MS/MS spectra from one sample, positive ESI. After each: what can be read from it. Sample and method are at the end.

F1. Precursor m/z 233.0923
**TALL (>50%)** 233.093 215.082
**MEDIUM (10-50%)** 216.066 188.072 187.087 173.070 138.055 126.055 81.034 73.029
The ion is C12H13N2O3+. Confidence 0.98. Retention 6 s.
Peak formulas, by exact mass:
  m/z 73.029 C3H5O2+
  m/z 81.034 C5H5O+
  m/z 126.055 C6H8NO2+
  m/z 138.055 C7H8NO2+ loss of C5H5NO
  m/z 187.087 C11H11N2O+ loss of CH2O2
  m/z 188.072 C11H10NO2+ loss of CH3NO
  m/z 215.082 C12H11N2O2+ loss of H2O
  m/z 216.066 C12H10NO3+ loss of NH3
  m/z 233.093 precursor

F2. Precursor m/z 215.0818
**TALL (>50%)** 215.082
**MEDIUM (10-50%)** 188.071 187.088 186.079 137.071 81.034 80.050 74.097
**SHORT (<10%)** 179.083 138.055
The ion is C12H11N2O2+. Confidence 0.99. Retention 6 s.
Peak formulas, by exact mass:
  m/z 80.050 C5H6N+
  m/z 81.034 C5H5O+
  m/z 138.055 C7H8NO2+ loss of C5H3N
  m/z 187.088 C11H11N2O+ loss of CO
  m/z 188.071 C11H10NO2+ loss of HCN
  m/z 215.082 precursor

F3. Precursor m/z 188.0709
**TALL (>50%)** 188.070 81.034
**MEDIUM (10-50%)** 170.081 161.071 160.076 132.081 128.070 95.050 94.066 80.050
The ion is C11H10NO2+. Confidence 0.98. Retention 7 s.
Peak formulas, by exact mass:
  m/z 80.050 C5H6N+
  m/z 81.034 C5H5O+
  m/z 95.050 C6H7O+ loss of C5H3NO
  m/z 132.081 C9H10N+ loss of C2O2
  m/z 160.076 C10H10NO+ loss of CO
  m/z 188.070 precursor

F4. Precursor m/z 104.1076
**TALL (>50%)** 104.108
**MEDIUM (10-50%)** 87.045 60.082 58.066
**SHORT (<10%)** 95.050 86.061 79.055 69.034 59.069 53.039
Best structure, with high confidence: Choline, C[N+](C)(C)CCO (C5H14NO, [M]+). Confidence 0.97. Retention 11 s.
Peak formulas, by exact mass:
  m/z 53.039 C4H5+ loss of CH9NO
  m/z 58.066 C3H8N+ dimethyliminium
  m/z 60.082 C3H10N+ protonated trimethylamine
  m/z 104.108 precursor
Possible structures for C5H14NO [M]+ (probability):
  Choline, C[N+](C)(C)CCO (97%)
  none of these (3%)

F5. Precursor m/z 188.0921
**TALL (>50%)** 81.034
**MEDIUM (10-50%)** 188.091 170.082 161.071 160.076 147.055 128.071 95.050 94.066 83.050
The ion is C8H14NO4+. Confidence 0.99. Retention 13 s.
Peak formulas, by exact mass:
  m/z 81.034 C5H5O+
  m/z 83.050 C5H7O+
  m/z 94.066 C6H8N+ loss of C2H6O4
  m/z 95.050 C6H7O+ loss of C2H7NO3
  m/z 128.071 C6H10NO2+ loss of C2H4O2
  m/z 170.082 C8H12NO3+ loss of H2O
  m/z 188.091 precursor

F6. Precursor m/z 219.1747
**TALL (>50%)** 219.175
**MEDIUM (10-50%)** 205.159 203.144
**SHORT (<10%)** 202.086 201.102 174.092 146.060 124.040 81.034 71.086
The ion is C15H23O+. Confidence 0.99. Retention 21 s.
Peak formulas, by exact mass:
  m/z 71.086 C5H11+
  m/z 81.034 C5H5O+
  m/z 203.144 C14H19O+ loss of CH4
  m/z 205.159 C14H21O+ loss of CH2
  m/z 219.175 precursor

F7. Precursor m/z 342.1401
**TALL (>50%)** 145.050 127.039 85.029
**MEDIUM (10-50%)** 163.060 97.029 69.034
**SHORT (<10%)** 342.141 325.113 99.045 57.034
Likely formula C12H20O10 ([M+NH4]+, ion C12H24NO10+). Confidence 0.98. Retention 22 s.
Peak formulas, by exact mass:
  m/z 57.034 C3H5O+
  m/z 69.034 C4H5O+
  m/z 85.029 C4H5O2+
  m/z 97.029 C5H5O2+
  m/z 99.045 C5H7O2+
  m/z 127.039 C6H7O3+
  m/z 145.050 C6H9O4+
  m/z 163.060 C6H11O5+
  m/z 342.141 precursor
Possible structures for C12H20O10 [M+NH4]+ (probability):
  bis-fructose 2',1:2,1'-dianhydride, OCC1OC2(COC3(CO2)OC(CO)C(O)C3O)C(O)C1O (11%)
  OCC1OC(O)C(O)C(O)C1OC1OC2COC(C2O)C1O (10%)
  OCC1OC2OCC3(OCC(O)C(O)C3O)OC2C(O)C1O (10%)
  OCC1OC2OC3C(OC(CO)C(O)C3O)OC2C(O)C1O (10%)
  OCC1OC2OCC3(OC(CO)C(O)C3O)OC2C(O)C1O (9%)
  none of these (50%)

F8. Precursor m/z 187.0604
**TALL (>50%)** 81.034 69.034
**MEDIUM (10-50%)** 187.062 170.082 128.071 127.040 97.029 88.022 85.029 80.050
The ion is C8H11O5+. Confidence 0.94. Retention 23 s.
Peak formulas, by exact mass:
  m/z 69.034 C4H5O+
  m/z 81.034 C5H5O+
  m/z 85.029 C4H5O2+
  m/z 97.029 C5H5O2+ loss of C3H6O3
  m/z 127.040 C6H7O3+ loss of C2H4O2
  m/z 187.062 precursor
Possible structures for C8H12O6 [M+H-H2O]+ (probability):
  CC(=O)OC1C(O)C2COC(O2)C1O (13%)
  CC(=O)OC1C2OCC(O2)C(O)C1O (12%)
  none of these (75%)

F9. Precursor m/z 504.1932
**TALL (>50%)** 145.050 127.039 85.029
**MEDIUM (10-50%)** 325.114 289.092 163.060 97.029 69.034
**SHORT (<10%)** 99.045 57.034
Likely formula C18H30O15 ([M+NH4]+, ion C18H34NO15+). Confidence 0.98. Retention 23 s.
Peak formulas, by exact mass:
  m/z 57.034 C3H5O+
  m/z 69.034 C4H5O+
  m/z 85.029 C4H5O2+
  m/z 97.029 C5H5O2+
  m/z 99.045 C5H7O2+
  m/z 127.039 C6H7O3+
  m/z 145.050 C6H9O4+
  m/z 163.060 C6H11O5+
  m/z 325.114 C12H21O10+

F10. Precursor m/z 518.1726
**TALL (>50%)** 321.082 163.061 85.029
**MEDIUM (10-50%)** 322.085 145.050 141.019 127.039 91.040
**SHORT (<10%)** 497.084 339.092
Likely formula C18H28O16 ([M+NH4]+, ion C18H32NO16+). Confidence 0.94. Retention 23 s.
Peak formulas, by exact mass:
  m/z 85.029 C4H5O2+
  m/z 91.040 C3H7O3+
  m/z 127.039 C6H7O3+
  m/z 141.019 C6H5O4+
  m/z 145.050 C6H9O4+
  m/z 163.061 C6H11O5+

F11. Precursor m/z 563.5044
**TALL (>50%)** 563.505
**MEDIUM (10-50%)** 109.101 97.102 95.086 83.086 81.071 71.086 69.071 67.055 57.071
Likely formula C36H68O5 ([M+H-H2O]+, ion C36H67O4+). Confidence 0.95. Retention 24 s.
Peak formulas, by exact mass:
  m/z 57.071 C4H9+
  m/z 67.055 C5H7+
  m/z 69.071 C5H9+
  m/z 71.086 C5H11+
  m/z 81.071 C6H9+
  m/z 83.086 C6H11+
  m/z 95.086 C7H11+
  m/z 97.102 C7H13+
  m/z 109.101 C8H13+
  m/z 563.505 precursor

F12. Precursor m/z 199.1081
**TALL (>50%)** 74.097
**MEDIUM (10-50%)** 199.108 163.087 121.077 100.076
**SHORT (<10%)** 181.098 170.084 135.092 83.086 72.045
Likely formula C9H14N2O3 ([M+H]+, ion C9H15N2O3+). Confidence 0.87. Retention 24 s.
Peak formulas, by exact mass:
  m/z 72.045 C3H6NO+
  m/z 74.097 C4H12N+
  m/z 83.086 C6H11+
  m/z 100.076 C5H10NO+ loss of C4H5NO2
  m/z 121.077 C7H9N2+ loss of C2H6O3
  m/z 135.092 C8H11N2+ loss of CH2O2 + H2O
  m/z 163.087 C9H11N2O+ loss of 2 H2O
  m/z 181.098 C9H13N2O2+ loss of H2O
  m/z 199.108 precursor
Possible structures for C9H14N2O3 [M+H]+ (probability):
  2-Methyl-3-(2',3',4'-trihydroxybutyl)pyrazine, Cc1nccnc1CC(O)C(O)CO (28%)
  OCCc1cnc(CCO)c(CO)n1 (in silico) (5%)
  none of these (67%)

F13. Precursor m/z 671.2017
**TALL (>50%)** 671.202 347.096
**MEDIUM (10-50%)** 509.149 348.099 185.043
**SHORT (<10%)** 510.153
The ion is C24H40NaO20+. Confidence 0.99. Retention 24 s.
Peak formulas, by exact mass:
  m/z 185.043 C6H10NaO5+
  m/z 347.096 C12H20NaO10+
  m/z 509.149 C18H30NaO15+
  m/z 671.202 precursor

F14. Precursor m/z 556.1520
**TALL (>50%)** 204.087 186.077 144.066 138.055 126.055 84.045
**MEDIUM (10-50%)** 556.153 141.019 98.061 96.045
The ion is C20H30NO17+. Confidence 0.97. Retention 26 s.
Peak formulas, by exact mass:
  m/z 84.045 C4H6NO+
  m/z 96.045 C5H6NO+
  m/z 98.061 C5H8NO+
  m/z 126.055 C6H8NO2+
  m/z 138.055 C7H8NO2+
  m/z 141.019 C6H5O4+
  m/z 144.066 C6H10NO3+
  m/z 186.077 C8H12NO4+
  m/z 204.087 C8H14NO5+
  m/z 556.153 precursor

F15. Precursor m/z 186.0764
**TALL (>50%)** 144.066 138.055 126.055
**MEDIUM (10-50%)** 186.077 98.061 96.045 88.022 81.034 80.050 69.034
The ion is C8H12NO4+. Confidence 1.00. Retention 26 s.
Peak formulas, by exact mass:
  m/z 69.034 C4H5O+
  m/z 80.050 C5H6N+
  m/z 81.034 C5H5O+
  m/z 96.045 C5H6NO+ loss of C3H6O3
  m/z 98.061 C5H8NO+ loss of C3H4O3
  m/z 126.055 C6H8NO2+ loss of C2H4O2
  m/z 138.055 C7H8NO2+ loss of CH4O2
  m/z 144.066 C6H10NO3+ loss of C2H2O
  m/z 186.077 precursor

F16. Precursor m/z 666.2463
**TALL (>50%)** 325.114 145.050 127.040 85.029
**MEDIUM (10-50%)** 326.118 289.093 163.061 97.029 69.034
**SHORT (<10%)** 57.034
The ion is C24H44NO20+. Confidence 1.00. Retention 27 s.
Peak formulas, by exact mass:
  m/z 57.034 C3H5O+
  m/z 69.034 C4H5O+
  m/z 85.029 C4H5O2+
  m/z 97.029 C5H5O2+
  m/z 127.040 C6H7O3+
  m/z 145.050 C6H9O4+
  m/z 163.061 C6H11O5+
  m/z 289.093 C12H17O8+
  m/z 325.114 C12H21O10+

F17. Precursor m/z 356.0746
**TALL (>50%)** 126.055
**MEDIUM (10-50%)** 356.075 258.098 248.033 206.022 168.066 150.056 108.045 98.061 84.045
The ion is C11H19NO10P+. Confidence 0.91. Retention 28 s.
Peak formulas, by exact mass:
  m/z 84.045 C4H6NO+
  m/z 98.061 C5H8NO+
  m/z 108.045 C6H6NO+
  m/z 126.055 C6H8NO2+
  m/z 150.056 C8H8NO2+
  m/z 168.066 C8H10NO3+
  m/z 206.022 C6H9NO5P+
  m/z 248.033 C8H11NO6P+
  m/z 258.098 C11H16NO6+ loss of H3PO4
  m/z 356.075 precursor

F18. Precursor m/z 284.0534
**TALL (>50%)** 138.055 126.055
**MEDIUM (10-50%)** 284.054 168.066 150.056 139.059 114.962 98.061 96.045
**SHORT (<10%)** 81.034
The ion is C8H15NO8P+. Confidence 0.96. Retention 29 s.
Peak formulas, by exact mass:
  m/z 81.034 C5H5O+
  m/z 96.045 C5H6NO+
  m/z 98.061 C5H8NO+
  m/z 126.055 C6H8NO2+
  m/z 138.055 C7H8NO2+
  m/z 150.056 C8H8NO2+
  m/z 284.054 precursor

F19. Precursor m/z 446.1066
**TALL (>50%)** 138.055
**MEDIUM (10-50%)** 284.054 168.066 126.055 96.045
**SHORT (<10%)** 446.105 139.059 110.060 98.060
The ion is C14H25NO13P+. Class: Organooxygen compounds. Confidence 0.97. Retention 29 s.
Peak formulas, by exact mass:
  m/z 96.045 C5H6NO+
  m/z 98.060 C5H8NO+
  m/z 110.060 C6H8NO+
  m/z 126.055 C6H8NO2+
  m/z 138.055 C7H8NO2+
  m/z 168.066 C8H10NO3+
  m/z 284.054 C8H15NO8P+
  m/z 446.105 precursor
Possible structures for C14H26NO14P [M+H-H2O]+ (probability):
  beta-Galp-(1->4)-GlcpNAc6P, CC(=O)NC1C(O)OC(COP(=O)(O)O)C(OC2OC(CO)C(O)C(O)C2O)C1O (8%)
  beta-ManpNAc4P-(1->4)-Glcp, CC(=O)NC1C(OC2C(CO)OC(O)C(O)C2O)OC(CO)C(OP(=O)(O)O)C1O (6%)
  none of these (86%)

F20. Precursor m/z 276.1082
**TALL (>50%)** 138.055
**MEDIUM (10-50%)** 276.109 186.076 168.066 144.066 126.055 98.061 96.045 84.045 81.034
The ion is C11H18NO7+. Confidence 1.00. Retention 29 s.
Peak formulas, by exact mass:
  m/z 81.034 C5H5O+
  m/z 84.045 C4H6NO+
  m/z 96.045 C5H6NO+
  m/z 98.061 C5H8NO+
  m/z 126.055 C6H8NO2+
  m/z 138.055 C7H8NO2+
  m/z 144.066 C6H10NO3+
  m/z 168.066 C8H10NO3+
  m/z 186.076 C8H12NO4+ loss of C3H6O3
  m/z 276.109 precursor

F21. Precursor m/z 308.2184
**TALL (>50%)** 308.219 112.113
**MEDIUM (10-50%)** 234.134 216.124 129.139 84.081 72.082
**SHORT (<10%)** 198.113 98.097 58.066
Likely formula C13H29N3O5 ([M+H]+, ion C13H30N3O5+). Class: Organooxygen compounds. Confidence 0.93. Retention 30 s.
Peak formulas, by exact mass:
  m/z 58.066 C3H8N+
  m/z 72.082 C4H10N+
  m/z 84.081 C5H10N+
  m/z 98.097 C6H12N+
  m/z 112.113 C7H14N+
  m/z 129.139 C7H17N2+
  m/z 198.113 C10H16NO3+
  m/z 216.124 C10H18NO4+ loss of C3H12N2O
  m/z 234.134 C10H20NO5+ loss of C3H10N2
  m/z 308.219 precursor

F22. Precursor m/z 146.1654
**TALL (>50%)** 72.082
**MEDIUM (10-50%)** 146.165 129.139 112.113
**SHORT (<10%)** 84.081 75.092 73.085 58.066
spermidine, C7H19N3, [M+H]+, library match (level 2). SMILES C(CN)CCNCCCN. Retention 30 s.
Peak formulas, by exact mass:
  m/z 58.066 C3H8N+ loss of C4H12N2
  m/z 72.082 C4H10N+ (*CCCCN)
  m/z 75.092 C3H11N2+ loss of C4H9N
  m/z 129.139 C7H17N2+ loss of NH3
  m/z 146.165 precursor

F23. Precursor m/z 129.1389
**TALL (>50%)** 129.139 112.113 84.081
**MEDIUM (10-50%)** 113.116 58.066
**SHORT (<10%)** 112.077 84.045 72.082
The ion is C7H17N2+. May be an in-source fragment. Confidence 1.00. Retention 31 s.
Peak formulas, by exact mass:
  m/z 58.066 C3H8N+ loss of C4H9N
  m/z 72.082 C4H10N+ loss of C3H7N
  m/z 84.081 C5H10N+ loss of C2H7N
  m/z 112.113 C7H14N+ loss of NH3
  m/z 129.139 precursor

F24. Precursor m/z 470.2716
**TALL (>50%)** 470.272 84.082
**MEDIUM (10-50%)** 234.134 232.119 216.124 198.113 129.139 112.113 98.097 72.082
Likely formula C19H39N3O10 ([M+H]+, ion C19H40N3O10+). Confidence 0.93. Retention 31 s.
Peak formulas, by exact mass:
  m/z 72.082 C4H10N+
  m/z 84.082 C5H10N+
  m/z 98.097 C6H12N+
  m/z 112.113 C7H14N+
  m/z 129.139 C7H17N2+
  m/z 198.113 C10H16NO3+
  m/z 216.124 C10H18NO4+
  m/z 232.119 C10H18NO5+
  m/z 234.134 C10H20NO5+
  m/z 470.272 precursor
Possible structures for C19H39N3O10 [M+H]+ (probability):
  O=C(CNCCCCNCCCNCC(=O)C(O)C(O)C(O)CO)C(O)C(O)C(O)CO (11%)
  NCCCNCCCCNCC(=O)C(O)C(OC1OC(CO)C(O)C(O)C1O)C(O)CO (in silico) (3%)
  none of these (86%)

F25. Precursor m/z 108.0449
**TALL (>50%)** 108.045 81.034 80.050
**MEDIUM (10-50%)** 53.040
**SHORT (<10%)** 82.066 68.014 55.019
The ion is C6H6NO+. Confidence 0.99. Retention 31 s.
Peak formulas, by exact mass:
  m/z 53.040 C4H5+ loss of C2HNO
  m/z 55.019 C3H3O+ loss of C3H3N
  m/z 68.014 C3H2NO+ loss of C3H4
  m/z 80.050 C5H6N+ loss of CO
  m/z 81.034 C5H5O+ loss of HCN
  m/z 108.045 precursor
Possible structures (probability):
  3-amino-4-hydroxycyclohexa-2,5-dien-1-one, NC1=CC(=O)C=CC1O as [M+H-H2O]+ (12%)
  Pyridine-3-carbaldehyde, O=Cc1cccnc1 as [M+H]+ (5%)
  none of these (83%)

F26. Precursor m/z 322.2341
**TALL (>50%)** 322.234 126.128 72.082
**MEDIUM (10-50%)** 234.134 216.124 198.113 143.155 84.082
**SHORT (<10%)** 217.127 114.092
Likely formula C14H31N3O5 ([M+H]+, ion C14H32N3O5+). Confidence 0.92. Retention 32 s.
Peak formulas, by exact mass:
  m/z 72.082 C4H10N+
  m/z 84.082 C5H10N+
  m/z 114.092 C6H12NO+
  m/z 126.128 C8H16N+
  m/z 143.155 C8H19N2+
  m/z 234.134 C10H20NO5+ loss of C4H12N2
  m/z 322.234 precursor
Possible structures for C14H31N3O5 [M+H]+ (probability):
  NCCCCNCCCCNCC(=O)C(O)C(O)C(O)CO (in silico) (8%)
  NCCCCNCCCCNCC1(O)OCC(O)C(O)C1O (in silico) (3%)
  none of these (89%)

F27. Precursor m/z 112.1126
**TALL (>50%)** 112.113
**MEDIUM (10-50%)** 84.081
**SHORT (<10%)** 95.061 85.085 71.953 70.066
The ion is C7H14N+. May be an in-source fragment. Confidence 0.99. Retention 33 s.
Peak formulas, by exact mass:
  m/z 70.066 C4H8N+ loss of C3H6
  m/z 84.081 C5H10N+ loss of C2H4
  m/z 112.113 precursor

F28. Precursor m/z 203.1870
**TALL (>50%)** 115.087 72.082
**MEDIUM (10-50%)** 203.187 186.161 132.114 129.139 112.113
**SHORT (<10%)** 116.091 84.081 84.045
Likely formula C9H22N4O ([M+H]+, ion C9H23N4O+). Class: Carboxylic acids and derivatives. Confidence 0.99. Retention 33 s.
Peak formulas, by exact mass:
  m/z 72.082 C4H10N+
  m/z 84.045 C4H6NO+
  m/z 84.081 C5H10N+
  m/z 112.113 C7H14N+ loss of C2H9N3O
  m/z 115.087 C5H11N2O+ loss of C4H12N2
  m/z 129.139 C7H17N2+ loss of C2H6N2O
  m/z 132.114 C5H14N3O+ loss of C4H9N
  m/z 186.161 C9H20N3O+ loss of NH3
  m/z 203.187 precursor
Possible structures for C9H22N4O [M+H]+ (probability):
  NCCCCNCCCNC(=O)CN (in silico) (22%)
  none of these (78%)

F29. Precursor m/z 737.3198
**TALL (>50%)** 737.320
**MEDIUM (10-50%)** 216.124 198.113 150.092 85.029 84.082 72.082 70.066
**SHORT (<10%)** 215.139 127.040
Likely formula C28H52N2O20 ([M+H]+, ion C28H53N2O20+). Confidence 0.93. Retention 33 s.
Peak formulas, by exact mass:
  m/z 70.066 C4H8N+
  m/z 72.082 C4H10N+
  m/z 84.082 C5H10N+
  m/z 85.029 C4H5O2+
  m/z 127.040 C6H7O3+
  m/z 150.092 C9H12NO+
  m/z 198.113 C10H16NO3+
  m/z 215.139 C10H19N2O3+
  m/z 216.124 C10H18NO4+
  m/z 737.320 precursor

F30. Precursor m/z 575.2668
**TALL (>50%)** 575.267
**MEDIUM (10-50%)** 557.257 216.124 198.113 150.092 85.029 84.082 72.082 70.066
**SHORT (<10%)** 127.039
Likely formula C22H42N2O15 ([M+H]+, ion C22H43N2O15+). Confidence 0.96. Retention 34 s.
Peak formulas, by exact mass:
  m/z 70.066 C4H8N+
  m/z 72.082 C4H10N+
  m/z 84.082 C5H10N+
  m/z 85.029 C4H5O2+
  m/z 127.039 C6H7O3+
  m/z 150.092 C9H12NO+
  m/z 198.113 C10H16NO3+
  m/z 216.124 C10H18NO4+
  m/z 557.257 C22H41N2O14+ loss of H2O
  m/z 575.267 precursor

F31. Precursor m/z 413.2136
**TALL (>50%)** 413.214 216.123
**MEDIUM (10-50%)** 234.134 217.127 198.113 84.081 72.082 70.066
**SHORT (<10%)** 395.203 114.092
Likely formula C16H32N2O10 ([M+H]+, ion C16H33N2O10+). Confidence 0.97. Retention 34 s.
Peak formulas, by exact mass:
  m/z 70.066 C4H8N+
  m/z 72.082 C4H10N+
  m/z 84.081 C5H10N+
  m/z 114.092 C6H12NO+
  m/z 198.113 C10H16NO3+
  m/z 216.123 C10H18NO4+
  m/z 234.134 C10H20NO5+
  m/z 395.203 C16H31N2O9+ loss of H2O
  m/z 413.214 precursor

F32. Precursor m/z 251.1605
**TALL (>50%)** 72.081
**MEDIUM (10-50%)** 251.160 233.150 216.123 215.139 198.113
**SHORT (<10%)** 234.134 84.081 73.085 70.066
Likely formula C10H22N2O5 ([M+H]+, ion C10H23N2O5+). Confidence 0.99. Retention 34 s.
Peak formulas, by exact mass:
  m/z 70.066 C4H8N+
  m/z 72.081 C4H10N+
  m/z 84.081 C5H10N+
  m/z 198.113 C10H16NO3+ loss of 2 H2O + NH3
  m/z 215.139 C10H19N2O3+ loss of 2 H2O
  m/z 216.123 C10H18NO4+ loss of H2O + NH3
  m/z 251.160 precursor
Possible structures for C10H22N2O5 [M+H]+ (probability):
  NCCCCNCC(=O)C(O)C(O)C(O)CO (in silico) (5%)
  NCCCCNC1C(O)OC(CO)C(O)C1O (in silico) (4%)
  NCCCCNCC1(O)OC(CO)C(O)C1O (in silico) (4%)
  NCCCCNC(C=O)C(O)C(O)C(O)CO (in silico) (3%)
  none of these (84%)

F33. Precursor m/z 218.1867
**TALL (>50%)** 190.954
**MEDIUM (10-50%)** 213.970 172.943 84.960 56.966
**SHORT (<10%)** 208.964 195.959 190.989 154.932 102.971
No annotation. Retention 34 s.

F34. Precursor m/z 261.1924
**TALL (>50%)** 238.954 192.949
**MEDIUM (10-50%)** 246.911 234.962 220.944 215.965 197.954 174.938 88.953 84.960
Unassigned. Retention 35 s.

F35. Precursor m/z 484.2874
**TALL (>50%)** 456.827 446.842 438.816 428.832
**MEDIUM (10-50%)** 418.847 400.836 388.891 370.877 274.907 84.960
Unknown. Retention 35 s.

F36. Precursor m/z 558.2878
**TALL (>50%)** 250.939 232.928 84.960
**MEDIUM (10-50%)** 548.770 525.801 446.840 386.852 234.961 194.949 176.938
No confident match or formula. Retention 35 s.

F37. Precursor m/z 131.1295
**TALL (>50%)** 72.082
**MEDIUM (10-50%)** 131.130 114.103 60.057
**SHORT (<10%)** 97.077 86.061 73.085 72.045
Level 2: Agmatine | C5H14N4 | [M+H]+ | N=C(N)NCCCCN. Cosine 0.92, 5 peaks. Retention 39 s.
Peak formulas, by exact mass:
  m/z 72.082 C4H10N+ (*CCCCN)
  m/z 114.103 C5H12N3+ loss of NH3
  m/z 131.130 precursor

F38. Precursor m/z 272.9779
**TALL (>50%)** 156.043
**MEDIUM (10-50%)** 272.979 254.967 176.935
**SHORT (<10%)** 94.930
Unknown. Retention 39 s.

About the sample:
Species: Cyrtopodium glutiniferum
MS platform: Q Exactive Plus
Preparation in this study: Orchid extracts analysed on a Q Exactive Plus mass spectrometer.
Study design: Extracts of the orchid Cyrtopodium glutiniferum from the Brazilian Atlantic Forest were profiled by LC-MS for bioprospecting of potentially therapeutic compounds. Runs come from two sample groups, each with three samples injected in triplicate.
Data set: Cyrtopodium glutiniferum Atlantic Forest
